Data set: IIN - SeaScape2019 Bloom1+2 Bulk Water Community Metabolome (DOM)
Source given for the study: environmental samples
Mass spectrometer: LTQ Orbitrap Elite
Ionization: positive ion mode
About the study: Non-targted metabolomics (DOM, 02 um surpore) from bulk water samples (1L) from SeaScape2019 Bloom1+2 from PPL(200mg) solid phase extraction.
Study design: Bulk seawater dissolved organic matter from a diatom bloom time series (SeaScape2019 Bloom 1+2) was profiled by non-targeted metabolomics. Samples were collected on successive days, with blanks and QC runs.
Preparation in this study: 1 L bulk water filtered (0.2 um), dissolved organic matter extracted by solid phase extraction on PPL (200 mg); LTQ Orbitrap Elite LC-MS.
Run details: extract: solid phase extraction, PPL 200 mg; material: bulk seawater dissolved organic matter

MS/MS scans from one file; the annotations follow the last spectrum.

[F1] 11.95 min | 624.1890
122.0707:1
123.0785:2
124.0865:1
149.0230:37 [C8H5O3+]
193.0491:9 [C10H9O4+]
237.0740:3
269.0644:8 [C12H13O7+]
295.0805:100 [C14H15O7+]
341.0645:20 [C18H13O7+]
385.0908:87 [C20H17O8+]
403.1013:23 [C20H19O9+]
429.1167:18 [C22H21O9+]
507.1469:1
531.1507:2
[F2] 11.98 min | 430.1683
59.0488:6 [C3H7O+]
100.0755:3
103.0755:2
117.0543:60 [C5H9O3+]
131.0700:9 [C6H11O3+]
149.0230:19 [C8H5O3+]
163.0387:38 [C9H7O3+]
175.1114:2
176.1147:1
189.0542:2
193.0491:79 [C10H9O4+]
207.0647:28 [C11H11O4+]
241.0016:3
259.0117:9
268.1149:2
283.0807:100 [C13H15O7+]
297.0959:10 [C14H17O7+]
309.0961:3
323.1118:38 [C16H19O7+]
357.0115:5
385.0897:2
386.0905:2
[F3] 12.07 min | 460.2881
89.0593:23 [C4H9O2+]
111.0800:8 [C7H11O+]
117.0543:8 [C5H9O3+]
121.0644:24 [C8H9O+]
129.0907:32 [C7H13O2+]
133.0856:32 [C6H13O3+]
147.0438:41 [C9H7O2+]
155.1062:12 [C9H15O2+]
165.0545:8 [C9H9O3+]
165.0907:20 [C10H13O2+]
209.0806:7 [C11H13O4+]
209.1167:14 [C12H17O3+]
231.1374:70 [C15H19O2+]
253.1065:9 [C13H17O5+]
275.1635:50
293.1740:25
319.1898:22
337.2002:21
341.1587:47
363.2159:28 [C21H31O5+ loss of C2H11NO3]
381.2263:15 [C21H33O6+ loss of C2H9NO2]
425.2523:100 [C23H37O7+ loss of H2O + NH3]
[F4] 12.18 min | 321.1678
69.0696:10 [C5H9+]
87.0801:6 [C5H11O+]
105.0906:5 [C5H13O2+]
115.0749:2
149.0230:100 [C8H5O3+]
167.0336:7 [C8H7O4+]
175.0748:1
189.0543:8 [C11H9O3+]
189.0904:2
199.0750:5
207.0647:7 [C11H11O4+]
217.0854:6 [C13H13O3+]
235.0960:60 [C13H15O4+ loss of C5H10O]
247.0952:1
275.1639:1
281.1013:17
303.1619:1
321.1684:62 [precursor]
[F5] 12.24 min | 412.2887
59.0489:2
73.0644:32 [C4H9O+]
87.0437:4
107.0487:4
117.0905:2
145.0856:100 [C7H13O3+]
203.1276:1
278.1283:14
288.1115:2
[F6] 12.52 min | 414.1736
59.0488:4
69.0695:2
73.0644:3
75.0436:3
87.0799:2
97.0643:20 [C6H9O+]
115.0749:100 [C6H11O2+]
117.0542:5 [C5H9O3+]
131.0697:7 [C6H11O3+]
149.0229:33 [C8H5O3+]
163.0385:10 [C9H7O3+]
189.0535:2
193.0488:3
207.0646:14 [C11H11O4+]
221.0800:11 [C12H13O4+]
249.0748:18 [C13H13O5+]
267.0851:4
281.1012:11 [C14H17O6+]
283.0806:14 [C13H15O7+]
297.0959:12 [C14H17O7+]
307.1166:29 [C16H19O6+]
323.1116:11 [C16H19O7+ loss of C3H9NO2]
[F7] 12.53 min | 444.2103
51.0297:3
62.8994:3
74.8965:3
76.9234:3
94.9266:3
97.0628:3
101.0587:5 [C5H9O2+]
135.1153:3
149.0223:4
193.1874:3
234.1116:100 [C13H16NO3+]
285.0200:3
368.0218:3
391.3432:3
427.1853:10 [C23H27N2O6+ loss of NH3]
441.9891:3
[F8] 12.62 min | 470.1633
69.0695:27 [C5H9+]
87.0439:1
99.0074:8 [C4H3O3+]
101.0592:2
103.0389:4
117.0544:2
118.0204:1
122.0711:1
131.0702:4 [C6H11O3+]
133.0859:3
149.0229:98 [C8H5O3+]
167.0333:7 [C8H7O4+]
185.0803:100 [C9H13O4+]
193.0491:12 [C10H9O4+]
217.0854:7 [C13H13O3+]
220.1109:1
235.0958:65 [C13H15O4+]
269.0649:78 [C12H13O7+]
337.1273:39 [C17H21O7+]
351.1067:59 [C17H19O8+]
356.0108:1
377.1220:20 [C19H21O8+ loss of C2H7NO3]
[F9] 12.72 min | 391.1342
57.0696:1
71.0851:2 [C5H11+]
133.1003:1
135.1159:1
149.0229:27 [C8H5O3+]
167.0335:3 [C8H7O4+]
167.0671:1
188.1060:1
193.0487:1
235.0948:2 [C13H15O4+]
245.1160:1
267.1369:1
275.0880:1
305.0617:2 [C13H14NaO7+ loss of C5H10O]
305.0980:1
313.1782:1
327.1920:1
333.0905:1
345.2032:1
355.1884:1
373.2003:3
391.1332:100 [precursor]
[F10] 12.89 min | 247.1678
81.0695:18 [C6H9+]
105.0694:10 [C8H9+]
107.0851:9 [C8H11+]
119.0850:7 [C9H11+]
131.0851:23 [C10H11+]
133.1007:10 [C10H13+]
143.0851:10 [C11H11+]
145.1005:10 [C11H13+]
147.1164:5 [C11H15+]
155.0851:47
157.1007:43 [C12H13+ loss of C4H10O2]
159.1164:30 [C12H15+ loss of C4H8O2]
169.1007:18 [C13H13+ loss of C3H10O2]
171.1165:10 [C13H15+ loss of C3H8O2]
183.1163:14 [C14H15+ loss of C2H8O2]
199.1476:42 [C15H19+ loss of CH4O2]
201.1267:5 [C14H17O+ loss of C2H6O]
201.1631:20 [C15H21+ loss of CH2O2]
211.1475:88 [C16H19+ loss of 2 H2O]
217.1580:11 [C15H21O+ loss of CH2O]
229.1580:54 [C16H21O+ loss of H2O]
247.1676:100 [precursor]
[F11] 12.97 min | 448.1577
97.9316:3
119.0853:3
122.8973:3
149.0233:7 [C8H5O3+]
177.0540:6 [C10H9O3+]
193.0492:13 [C10H9O4+]
205.0160:6
207.0645:49 [C11H11O4+]
219.0653:6 [C12H11O4+]
235.0969:6
237.0747:46 [C12H13O5+]
252.7553:3
267.1325:3
293.1003:20 [C15H17O6+]
303.0854:14 [C16H15O6+]
320.1127:10 [C16H18NO6+]
335.1112:100 [C17H19O7+]
343.7345:3
407.1737:4
430.1338:4
430.2231:3
435.8356:3
[F12] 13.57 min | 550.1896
117.1277:2
149.0228:43 [C8H5O3+]
189.0539:12 [C11H9O3+]
193.0484:11 [C10H9O4+]
196.0968:2
207.0645:87 [C11H11O4+]
235.0962:3
251.0909:4 [C13H15O5+]
265.0698:2
269.0646:25 [C12H13O7+]
279.0856:6 [C14H15O6+]
309.0961:100 [C15H17O7+]
323.1140:3
343.1919:4
343.2329:3
355.0438:2
355.0800:40 [C19H15O7+]
386.0091:3
399.1061:3
457.1510:2
472.2055:2
475.7458:2
[F13] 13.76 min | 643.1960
84.0384:1
89.0596:1
99.0678:1
167.9152:1
172.1948:1
185.1747:1
193.0498:2 [C10H9O4+]
224.7607:1
277.0672:6 [C12H14NaO6+]
282.7085:1
291.0465:6 [C12H12NaO7+]
375.1404:10 [C18H24NaO7+]
389.1192:11 [C18H22NaO8+]
392.2384:1
414.1934:1
469.1068:4
474.6605:1
527.1143:42 [C24H24NaO12+]
541.1736:1
567.2993:1
585.1927:14
643.1981:100 [precursor]
[F14] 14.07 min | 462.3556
95.0851:4 [C7H11+]
102.0544:2
135.1164:4 [C10H15+]
151.1476:2
156.1015:10 [C8H14NO2+]
161.1321:3 [C12H17+]
198.1488:2
210.1846:2
238.1796:14 [C14H24NO2+]
266.2115:3 [C16H28NO2+]
284.2213:6 [C16H30NO3+]
294.2056:9 [C17H28NO3+]
300.1596:2
312.2162:71 [C17H30NO4+]
318.1695:2
352.3006:1
370.3094:11 [C25H40NO+ loss of C3H8O3]
388.3202:14 [C25H42NO2+ loss of C3H6O2]
426.3357:5 [C28H44NO2+ loss of 2 H2O]
444.2353:1
444.3461:32 [C28H46NO3+ loss of H2O]
462.3567:100 [precursor]
[F15] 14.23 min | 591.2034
149.0230:75 [C8H5O3+]
193.0492:31 [C10H9O4+]
199.0745:9 [C13H11O2+]
217.0854:14 [C13H13O3+]
235.0967:3
237.0753:3
241.0314:27
253.1055:6 [C13H17O5+]
261.1124:7
269.0661:8
279.1222:84 [C15H19O5+]
295.0808:60 [C14H15O7+]
341.0649:29 [C18H13O7+]
351.1800:12 [C19H27O6+]
359.0754:3
385.0911:61 [C20H17O8+]
403.1011:12 [C20H19O9+]
429.1156:11 [C22H21O9+]
471.1634:13 [C25H27O9+]
475.1204:23 [C23H23O11+]
533.1982:4 [C27H33O11+ loss of C2H2O2]
591.2032:100 [precursor]
[F16] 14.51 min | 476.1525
69.0695:11 [C5H9+]
149.0229:83 [C8H5O3+]
167.0338:2
192.2425:1
207.0282:23 [C10H7O5+]
217.0854:19 [C13H13O3+]
219.8144:1
235.0958:88 [C13H15O4+]
253.1064:4
293.1013:54 [C15H17O6+]
307.2968:1
383.1115:87 [C21H19O7+ loss of C2H7NO3]
401.1219:100 [C21H21O8+ loss of C2H5NO2]
441.1104:2
[F17] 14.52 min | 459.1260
69.0695:14 [C5H9+]
89.0592:11 [C4H9O2+]
107.0846:2
109.1005:2
119.0843:2
123.0788:3
133.0854:8 [C6H13O3+]
149.0229:100 [C8H5O3+]
167.0329:3
173.1313:2
177.1108:3
207.0282:24 [C10H7O5+]
207.1356:3
217.0850:15 [C13H13O3+]
229.1204:2
235.0956:42 [C13H15O4+]
253.1060:2
293.1015:16 [C15H17O6+]
383.1115:34 [C21H19O7+ loss of C2H4O3]
384.1744:3
401.1215:38 [C21H21O8+ loss of C2H2O2]
424.2369:5
[F18] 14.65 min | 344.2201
160.0761:1
160.1118:11 [C11H14N+]
188.1066:47 [C12H14NO+]
212.1067:3 [C14H14NO+]
230.1169:1
298.2159:1
344.2213:100 [precursor]
[F19] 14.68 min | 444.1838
73.0644:97 [C4H9O+]
85.0643:2
87.0436:11 [C4H7O2+]
117.0542:7 [C5H9O3+]
145.0855:100 [C7H13O3+]
149.0228:4 [C8H5O3+]
163.0385:19 [C9H7O3+]
189.0539:5 [C11H9O3+]
193.0489:6 [C10H9O4+]
207.0648:4
221.0801:12 [C12H13O4+]
283.0801:19 [C13H15O7+]
311.1121:6 [C15H19O7+]
323.1116:32 [C16H19O7+]
337.1271:3
371.2394:14
372.2426:7
382.1418:5
399.1470:1
412.1530:7
414.1682:3
[F20] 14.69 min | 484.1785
69.0695:28 [C5H9+]
99.0073:9 [C4H3O3+]
101.0591:8 [C5H9O2+]
117.0541:94 [C5H9O3+]
135.0653:5 [C5H11O4+]
145.0858:6 [C7H13O3+]
149.0228:100 [C8H5O3+]
163.0385:72 [C9H7O3+]
167.0336:7 [C8H7O4+]
181.0488:4 [C9H9O4+]
185.0802:74 [C9H13O4+]
193.0490:10 [C10H9O4+]
207.0642:17 [C11H11O4+]
217.0856:8 [C13H13O3+]
235.0957:50 [C13H15O4+]
249.1113:15 [C14H17O4+]
283.0803:95 [C13H15O7+]
351.1060:25 [C17H19O8+]
351.1429:23 [C18H23O7+]
365.1228:10 [C18H21O8+]
377.1215:85 [C19H21O8+]
391.1371:8 [C20H23O8+ loss of C2H7NO3]
[F21] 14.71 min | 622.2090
69.0695:3
103.0382:2
149.0228:52 [C8H5O3+]
167.0332:1
193.0488:12 [C10H9O4+]
217.0851:26 [C13H13O3+]
235.0955:9 [C13H15O4+]
253.1056:2
261.1106:1
269.0646:43 [C12H13O7+]
279.1200:1
337.1270:100 [C17H21O7+]
359.0746:3
383.1112:80 [C21H19O7+]
401.1216:97 [C21H21O8+]
427.1371:24 [C23H23O8+]
529.1671:6 [C27H29O11+ loss of C2H7NO3]
[F22] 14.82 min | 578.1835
69.0695:7 [C5H9+]
103.0386:2
149.0229:56 [C8H5O3+]
167.0329:2
193.0489:6 [C10H9O4+]
207.0283:26 [C10H7O5+]
207.0649:2
217.0852:20 [C13H13O3+]
235.0959:10 [C13H15O4+]
251.0916:1
253.1053:2
269.0648:28 [C12H13O7+]
293.1012:65 [C15H17O6+]
337.1273:36 [C17H21O7+]
359.0756:1
383.1115:82 [C21H19O7+]
385.0886:2
401.1220:100 [C21H21O8+]
427.1382:11 [C23H23O8+]
441.1174:1
485.1433:5 [C25H25O10+ loss of C2H7NO3]
505.3319:3
[F23] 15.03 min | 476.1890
69.0699:19 [C5H9+]
89.0597:15 [C4H9O2+]
100.1124:18
121.0647:12 [C8H9O+]
133.0863:21 [C6H13O3+]
144.8559:11
149.0231:76 [C8H5O3+]
157.8756:14
161.9219:11
207.0637:50 [C11H11O4+]
217.0859:11 [C13H13O3+]
235.0964:100 [C13H15O4+]
242.2316:12
293.1371:63 [C16H21O5+]
308.2103:12
333.1007:11
347.9335:14
373.0919:21 [C19H17O8+]
383.1138:30
387.2244:14
401.1234:33
441.1552:43
[F24] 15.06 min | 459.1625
69.0695:12 [C5H9+]
89.0592:8 [C4H9O2+]
133.0861:9 [C6H13O3+]
149.0230:100 [C8H5O3+]
167.0333:6 [C8H7O4+]
189.0544:8 [C11H9O3+]
207.0647:54 [C11H11O4+]
217.0854:21 [C13H13O3+]
235.0956:44 [C13H15O4+]
251.9838:3
253.1069:5 [C13H17O5+]
254.2472:5
275.1257:3
293.1378:30 [C16H21O5+]
355.0792:6 [C19H15O7+]
373.0902:11 [C19H17O8+ loss of C5H10O]
383.1119:20 [C21H19O7+ loss of C3H8O2]
384.0061:3
401.1220:23 [C21H21O8+ loss of C3H6O]
406.4943:3
441.1546:12 [C24H25O8+ loss of H2O]
441.2627:4
[F25] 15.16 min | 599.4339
57.0331:6 [C3H5O+]
59.0488:100 [C3H7O+]
89.0596:2
97.0645:2
99.0799:6 [C6H11O+]
101.0960:3 [C6H13O+]
115.0750:13 [C6H11O2+]
117.0906:97 [C6H13O2+]
123.0794:2
135.1018:3
149.0228:7
167.0928:2
175.1323:14 [C9H19O3+]
193.0505:2
207.0651:2
225.0160:2
233.1749:3 [C12H25O4+]
254.1091:1
277.0675:19
285.1218:2
301.0832:8
483.1240:2

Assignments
F1 (624.1890): Ion C28H34NO15+, likely [M+NH4]+ of C28H30O15; structure open.
F2 (430.1683): Ion C19H28NO10+, likely [M+NH4]+ of C19H24O10; structure open. Estimated probability 0.97.
F3 (460.2881): Ion C23H42NO8+, likely [M+NH4]+ of C23H38O8; structure open. Class: Organooxygen compounds. Estimated probability 0.97.
F4 (321.1678): Best ion formula, uncertain: C18H25O5+.
Structure candidates, most likely first: bis(3-hydroxy-2,2-dimethylpropyl) benzene-1,2-dicarboxylate, CC(C)(CO)COC(=O)c1ccccc1C(=O)OCC(C)(C)CO as [M+H-H2O]+ (6%) | O=C1OCCCCCOCCCCCOC(=O)c2ccccc21 as [M+H]+ (in silico) (4%) | something else (90%)
F5 (412.2887): Ion C19H42NO8+, likely [M+NH4]+ of C19H38O8; structure open. Estimated probability 0.97.
F6 (414.1736): Ion C19H28NO9+, likely [M+NH4]+ of C19H24O9; structure open. Class: Benzene and substituted derivatives. Estimated probability 0.94.
F7 (444.2103): The ion is C23H30N3O6+.
F8 (470.1633): Ion C21H28NO11+, likely [M+NH4]+ of C21H24O11; structure open.
F9 (391.1342): Ion C18H24NaO8+, likely [M+Na]+ of C18H24O8; structure open.
Structure candidates for C18H24O8 [M+Na]+, most likely first: O=C1OCCOCCOCCOCCOCCOC(=O)c2cccc1c2 (7%) | CC(C)(CO)COC(=O)c1ccc(C(=O)OCC(C)(CO)C(=O)O)cc1 (in silico) (4%) | something else (89%)
F10 (247.1678): The ion is C16H23O2+. Estimated probability 0.99.
F11 (448.1577): Best ion formula, uncertain: C22H26NO9+.
F12 (550.1896): Ion C26H32NO12+, likely [M+NH4]+ of C26H28O12; structure open.
F13 (643.1960): Ion C30H36NaO14+, likely [M+Na]+ of C30H36O14; structure open. Estimated probability 0.90.
F14 (462.3556): The ion is C28H48NO4+.
F15 (591.2034): The ion is C29H35O13+. Another ion of the same compound would help confirm this.
F16 (476.1525): Ion C23H26NO10+, likely [M+NH4]+ of C23H22O10; structure open. Estimated probability 0.82.
F17 (459.1260): The ion is C23H23O10+. Class: Benzene and substituted derivatives. Estimated probability 0.94.
F18 (344.2201): Ion C21H30NO3+, likely [M+H]+ of C21H29NO3; structure open.
F19 (444.1838): Ion C20H30NO10+, likely [M+NH4]+ of C20H26O10; structure open. Estimated probability 0.97.
F20 (484.1785): Ion C22H30NO11+, likely [M+NH4]+ of C22H26O11; structure open.
F21 (622.2090): Ion C29H36NO14+, likely [M+NH4]+ of C29H32O14; structure open. Estimated probability 0.91.
F22 (578.1835): Ion C27H32NO13+, likely [M+NH4]+ of C27H28O13; structure open.
F23 (476.1890): Ion C24H30NO9+, likely [M+NH4]+ of C24H26O9; structure open. Estimated probability 0.94.
F24 (459.1625): The ion is C24H27O9+. Estimated probability 0.91.
F25 (599.4339): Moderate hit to PPG (10), CC(O)COC(C)COC(C)COC(C)COC(C)COC(C)COC(C)COC(C)COC(C)COC(C)CO; C30H62O11 as [M+H]+. The formula is firmer than the structure.
